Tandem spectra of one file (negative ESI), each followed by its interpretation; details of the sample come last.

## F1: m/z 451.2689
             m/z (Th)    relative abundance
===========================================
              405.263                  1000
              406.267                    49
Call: The ion is C25H39O7-. Likely class: Steroids and steroid derivatives. Elutes at 260 s. CE 30.
Peak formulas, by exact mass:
- 405.263 = C24H37O5-

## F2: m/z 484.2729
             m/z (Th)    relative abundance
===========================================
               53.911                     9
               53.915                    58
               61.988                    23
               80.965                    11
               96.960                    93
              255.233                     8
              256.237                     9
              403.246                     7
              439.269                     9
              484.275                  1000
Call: Not annotated. Elutes at 261 s. CE 30.

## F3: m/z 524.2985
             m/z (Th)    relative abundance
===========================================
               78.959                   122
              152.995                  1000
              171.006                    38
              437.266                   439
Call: LPS 18:0, C24H48NO9P, [M-H]- (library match). Branching and the place of the chain on the backbone are not determined. Elutes at 261 s. CE 30.
Peak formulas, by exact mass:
- 78.959 = O3P-
- 152.995 = C3H6O5P-
- 171.006 = C3H8O6P-
- 437.266 = C21H42O7P-

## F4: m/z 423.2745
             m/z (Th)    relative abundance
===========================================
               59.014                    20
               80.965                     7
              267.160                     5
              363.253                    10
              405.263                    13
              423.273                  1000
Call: The ion is C24H39O6-. Elutes at 261 s. CE 30.
Peak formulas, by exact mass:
- 59.014 = C2H3O2-
- 267.160 = C15H23O4-
- 363.253 = C22H35O4-
- 405.263 = C24H37O5-
- 423.273 = C24H39O6- (precursor)

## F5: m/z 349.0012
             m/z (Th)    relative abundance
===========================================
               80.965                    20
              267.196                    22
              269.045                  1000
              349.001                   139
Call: Likely formula C15H10O8S ([M-H]-, ion C15H9O8S-). Elutes at 261 s. CE 30.
Peak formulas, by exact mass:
- 269.045 = C15H9O5-
- 349.001 = C15H9O8S- (precursor)

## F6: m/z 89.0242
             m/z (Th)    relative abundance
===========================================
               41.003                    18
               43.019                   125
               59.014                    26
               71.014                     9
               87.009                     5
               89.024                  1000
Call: The ion is C3H5O3-. Possibly formed in the source. Elutes at 262 s. CE 30.
Peak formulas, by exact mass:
- 41.003 = C2HO-
- 43.019 = C2H3O-
- 59.014 = C2H3O2-
- 71.014 = C3H3O2-
- 89.024 = C3H5O3- (precursor)

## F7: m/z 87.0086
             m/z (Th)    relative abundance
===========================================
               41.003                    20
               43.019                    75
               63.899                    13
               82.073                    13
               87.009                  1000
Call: The ion is C3H3O3-. Elutes at 262 s. CE 30.
Peak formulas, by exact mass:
- 41.003 = C2HO-
- 43.019 = C2H3O-
- 87.009 = C3H3O3- (precursor)

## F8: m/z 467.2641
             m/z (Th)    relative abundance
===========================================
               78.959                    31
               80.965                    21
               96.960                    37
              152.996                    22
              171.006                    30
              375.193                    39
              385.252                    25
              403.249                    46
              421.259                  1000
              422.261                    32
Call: The ion is C25H39O8-. Another ion of the same compound would help confirm this. Elutes at 263 s. CE 30.
Peak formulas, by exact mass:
- 403.249 = C24H35O5-
- 421.259 = C24H37O6-

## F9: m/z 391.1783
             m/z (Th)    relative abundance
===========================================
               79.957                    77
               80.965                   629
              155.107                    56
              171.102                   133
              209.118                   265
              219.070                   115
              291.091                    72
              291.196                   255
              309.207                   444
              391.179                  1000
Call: Likely formula C18H32O7S ([M-H]-, ion C18H31O7S-). Elutes at 263 s. CE 30.
Peak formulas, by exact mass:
- 80.965 = HO3S-
- 155.107 = C9H15O2-
- 171.102 = C9H15O3-
- 209.118 = C12H17O3-
- 219.070 = C9H15O4S-
- 291.091 = C12H19O6S-
- 291.196 = C18H27O3-
- 309.207 = C18H29O4-
- 391.179 = C18H31O7S- (precursor)

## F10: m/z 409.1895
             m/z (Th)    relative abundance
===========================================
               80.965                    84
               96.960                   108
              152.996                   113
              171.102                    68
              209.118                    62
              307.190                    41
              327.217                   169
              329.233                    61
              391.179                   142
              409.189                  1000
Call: Likely formula C18H34O8S ([M-H]-, ion C18H33O8S-). Likely class: Fatty Acyls. Elutes at 263 s. CE 30.
Peak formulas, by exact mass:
- 80.965 = HO3S-
- 96.960 = HO4S-
- 171.102 = C9H15O3-
- 209.118 = C12H17O3-
- 307.190 = C18H27O4-
- 327.217 = C18H31O5-
- 329.233 = C18H33O5-
- 391.179 = C18H31O7S-
- 409.189 = C18H33O8S- (precursor)

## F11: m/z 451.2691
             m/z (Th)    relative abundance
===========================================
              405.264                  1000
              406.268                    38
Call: The ion is C25H39O7-. Likely class: Steroids and steroid derivatives. Elutes at 264 s. CE 30.
Peak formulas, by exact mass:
- 405.264 = C24H37O5-

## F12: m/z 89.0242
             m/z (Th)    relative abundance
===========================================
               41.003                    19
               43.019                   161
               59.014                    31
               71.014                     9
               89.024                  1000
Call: The ion is C3H5O3-. Possibly formed in the source. Elutes at 266 s. CE 30.
Peak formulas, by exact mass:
- 41.003 = C2HO-
- 43.019 = C2H3O-
- 59.014 = C2H3O2-
- 71.014 = C3H3O2-
- 89.024 = C3H5O3- (precursor)

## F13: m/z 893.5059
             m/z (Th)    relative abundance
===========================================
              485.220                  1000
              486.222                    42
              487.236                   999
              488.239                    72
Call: No annotation. Elutes at 266 s. CE 30.

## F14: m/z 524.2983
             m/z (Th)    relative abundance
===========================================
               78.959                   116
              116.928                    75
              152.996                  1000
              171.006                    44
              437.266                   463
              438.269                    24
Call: C24H48NO9P, seen as [M-H]-: LPS 18:0. The spectrum gives chain length, not branching or attachment site. Compound class: lysophosphatidylserine. Elutes at 267 s. CE 30.
Peak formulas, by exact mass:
- 78.959 = O3P-
- 152.996 = C3H6O5P-
- 171.006 = C3H8O6P-
- 437.266 = C21H42O7P-

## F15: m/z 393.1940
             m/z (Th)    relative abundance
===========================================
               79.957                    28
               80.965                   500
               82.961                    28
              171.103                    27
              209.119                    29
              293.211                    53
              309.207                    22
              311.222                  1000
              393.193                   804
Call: The ion is C18H33O7S-. Elutes at 267 s. CE 30.
Peak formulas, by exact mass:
- 80.965 = HO3S-
- 293.211 = C18H29O3-
- 311.222 = C18H31O4-
- 393.193 = C18H33O7S- (precursor)

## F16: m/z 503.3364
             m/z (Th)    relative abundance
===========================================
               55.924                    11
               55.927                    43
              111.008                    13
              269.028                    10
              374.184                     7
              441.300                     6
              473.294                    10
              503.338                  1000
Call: Not annotated. Elutes at 268 s. CE 30.

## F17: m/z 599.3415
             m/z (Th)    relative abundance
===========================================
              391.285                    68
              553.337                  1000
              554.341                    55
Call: The ion is C31H51O11-. Elutes at 268 s. CE 30.
Peak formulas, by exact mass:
- 391.285 = C24H39O4-
- 553.337 = C30H49O9-

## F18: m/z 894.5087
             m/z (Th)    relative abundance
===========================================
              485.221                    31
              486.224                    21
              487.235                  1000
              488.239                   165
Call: Not annotated. Elutes at 268 s. CE 30.

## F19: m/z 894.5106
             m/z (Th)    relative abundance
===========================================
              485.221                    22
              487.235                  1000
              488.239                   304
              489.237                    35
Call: No confident match or formula. Elutes at 268 s. CE 30.

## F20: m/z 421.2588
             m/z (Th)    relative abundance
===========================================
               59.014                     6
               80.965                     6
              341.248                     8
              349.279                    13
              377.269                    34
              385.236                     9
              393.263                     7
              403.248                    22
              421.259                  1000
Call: The ion is C24H37O6-. Elutes at 268 s. CE 30.
Peak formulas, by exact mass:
- 59.014 = C2H3O2-
- 341.248 = C23H33O2-
- 377.269 = C23H37O4-
- 393.263 = C23H37O5-
- 403.248 = C24H35O5-
- 421.259 = C24H37O6- (precursor)

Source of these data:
Source: Mus musculus
Instrument: Thermo Orbitrap Exploris 120
Sample metadata: extract: 80% methanol-water; dose: 12 mg/kg; material: ileal contents; treatment: sodium fluoride (gavage); strain: C57BL/6J; time: 8 weeks
Title: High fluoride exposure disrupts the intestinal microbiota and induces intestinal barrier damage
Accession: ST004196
